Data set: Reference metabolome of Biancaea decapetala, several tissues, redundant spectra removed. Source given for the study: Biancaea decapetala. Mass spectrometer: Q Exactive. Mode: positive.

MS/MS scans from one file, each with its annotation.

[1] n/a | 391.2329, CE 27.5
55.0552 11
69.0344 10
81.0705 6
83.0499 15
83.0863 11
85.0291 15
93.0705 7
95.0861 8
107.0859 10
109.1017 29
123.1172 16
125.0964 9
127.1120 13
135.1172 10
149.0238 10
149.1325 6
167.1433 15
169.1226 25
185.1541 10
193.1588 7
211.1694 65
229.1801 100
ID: Level 3: related to the [M+H]+ ion of 3,5,5-Trimethyl-4-[3-(beta-D-glucopyranosyloxy)butyl]-2-cyclohexene-1-one, CC1=CC(=O)CC(C)(C)C1CCC(C)OC1OC(CO)C(O)C(O)C1O, with +H2O (+18.0106 Da). Ion formula C19H35O8+. The scaffold is a hypothesis.
Fragment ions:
  55.0552 C4H7+
  69.0344 C4H5O+
  81.0705 C6H9+
  83.0499 C5H7O+
  83.0863 C6H11+
  85.0291 C4H5O2+
  93.0705 C7H9+
  95.0861 C7H11+
  107.0859 C8H11+
  109.1017 C8H13+
  123.1172 C9H15+
  125.0964 C8H13O+
  127.1120 C8H15O+
  135.1172 C10H15+
  149.1325 C11H17+
  167.1433 C11H19O+
  169.1226 C10H17O2+
  193.1588 C13H21O+
  211.1694 C13H23O2+
  229.1801 C13H25O3+

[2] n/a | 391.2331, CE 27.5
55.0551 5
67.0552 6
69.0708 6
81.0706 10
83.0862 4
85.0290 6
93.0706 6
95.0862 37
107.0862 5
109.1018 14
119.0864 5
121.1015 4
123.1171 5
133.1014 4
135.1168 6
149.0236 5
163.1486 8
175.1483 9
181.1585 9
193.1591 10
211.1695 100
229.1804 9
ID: Ion C19H35O8+, likely [M+H]+ of C19H34O8; structure open.
Fragment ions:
  55.0551 C4H7+
  67.0552 C5H7+
  69.0708 C5H9+
  81.0706 C6H9+
  83.0862 C6H11+
  85.0290 C4H5O2+
  93.0706 C7H9+
  95.0862 C7H11+
  107.0862 C8H11+
  109.1018 C8H13+
  119.0864 C9H11+
  121.1015 C9H13+
  123.1171 C9H15+
  133.1014 C10H13+
  135.1168 C10H15+
  149.0236 C8H5O3+
  163.1486 C12H19+
  175.1483 C13H19+
  181.1585 C12H21O+
  193.1591 C13H21O+
  211.1695 C13H23O2+
  229.1804 C13H25O3+

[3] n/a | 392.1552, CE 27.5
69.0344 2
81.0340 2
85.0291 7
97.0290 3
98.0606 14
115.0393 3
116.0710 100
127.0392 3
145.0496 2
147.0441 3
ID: Composition C16H26NO10+; not identified further.
Fragment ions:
  85.0291 C4H5O2+
  98.0606 C5H8NO+
  116.0710 C5H10NO2+

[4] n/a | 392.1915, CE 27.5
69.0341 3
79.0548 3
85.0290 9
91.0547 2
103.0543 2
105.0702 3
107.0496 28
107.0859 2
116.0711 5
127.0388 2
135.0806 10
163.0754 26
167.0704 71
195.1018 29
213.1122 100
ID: Composition C17H30NO9+; not identified further. Likely class: Organooxygen compounds.
Fragment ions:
  85.0290 C4H5O2+
  107.0496 C7H7O+
  135.0806 C9H11O+
  163.0754 C10H11O2+
  167.0704 C9H11O3+
  195.1018 C11H15O3+
  213.1122 C11H17O4+

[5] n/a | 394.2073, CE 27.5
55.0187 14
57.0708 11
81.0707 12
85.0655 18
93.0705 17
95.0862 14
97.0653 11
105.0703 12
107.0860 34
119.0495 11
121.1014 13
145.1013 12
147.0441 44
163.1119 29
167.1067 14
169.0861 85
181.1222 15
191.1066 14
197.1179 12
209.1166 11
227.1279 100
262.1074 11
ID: Ion C17H32NO9+, likely [M+NH4]+ of C17H28O9; structure open.
Fragment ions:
  55.0187 C3H3O+
  57.0708 C4H9+
  81.0707 C6H9+
  85.0655 C5H9O+
  93.0705 C7H9+
  95.0862 C7H11+
  97.0653 C6H9O+
  105.0703 C8H9+
  107.0860 C8H11+
  119.0495 C8H7O+
  121.1014 C9H13+
  145.1013 C11H13+
  147.0441 C9H7O2+
  163.1119 C11H15O+
  167.1067 C10H15O2+
  169.0861 C9H13O3+
  181.1222 C11H17O2+
  191.1066 C12H15O2+
  197.1179 C11H17O3+
  227.1279 C12H19O4+
  262.1074 C14H16NO4+

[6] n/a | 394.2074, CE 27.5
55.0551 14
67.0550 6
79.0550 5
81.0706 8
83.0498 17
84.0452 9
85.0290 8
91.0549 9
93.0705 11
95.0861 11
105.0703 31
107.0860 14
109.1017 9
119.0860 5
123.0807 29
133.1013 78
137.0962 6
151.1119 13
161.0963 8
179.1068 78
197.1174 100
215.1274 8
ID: Tentative composition C17H32NO9+.
Fragment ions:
  55.0551 C4H7+
  67.0550 C5H7+
  79.0550 C6H7+
  81.0706 C6H9+
  83.0498 C5H7O+
  85.0290 C4H5O2+
  91.0549 C7H7+
  93.0705 C7H9+
  95.0861 C7H11+
  105.0703 C8H9+
  107.0860 C8H11+
  109.1017 C8H13+
  119.0860 C9H11+
  123.0807 C8H11O+
  133.1013 C10H13+
  137.0962 C9H13O+
  151.1119 C10H15O+
  161.0963 C11H13O+
  179.1068 C11H15O2+
  197.1174 C11H17O3+
  215.1274 C11H19O4+

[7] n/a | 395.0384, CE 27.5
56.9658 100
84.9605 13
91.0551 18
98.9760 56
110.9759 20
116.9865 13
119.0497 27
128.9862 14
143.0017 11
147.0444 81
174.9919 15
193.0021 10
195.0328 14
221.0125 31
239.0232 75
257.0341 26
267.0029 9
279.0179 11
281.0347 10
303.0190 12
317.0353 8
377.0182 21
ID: No confident match or formula.

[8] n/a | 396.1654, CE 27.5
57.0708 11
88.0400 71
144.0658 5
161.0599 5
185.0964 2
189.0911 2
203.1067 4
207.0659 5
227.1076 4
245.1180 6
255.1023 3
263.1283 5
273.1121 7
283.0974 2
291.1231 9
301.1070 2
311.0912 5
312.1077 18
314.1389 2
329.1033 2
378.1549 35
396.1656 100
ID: Ion C19H26NO8+, likely [M+H]+ of C19H25NO8; structure open.
Fragment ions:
  57.0708 C4H9+
  88.0400 C3H6NO2+
  144.0658 C6H10NO3+
  161.0599 C10H9O2+
  203.1067 C13H15O2+
  207.0659 C11H11O4+
  227.1076 C15H15O2+
  245.1180 C15H17O3+
  263.1283 C15H19O4+
  273.1121 C16H17O4+
  291.1231 C16H19O5+
  311.0912 C18H15O5+
  312.1077 C14H18NO7+
  378.1549 C19H24NO7+
  396.1656 precursor
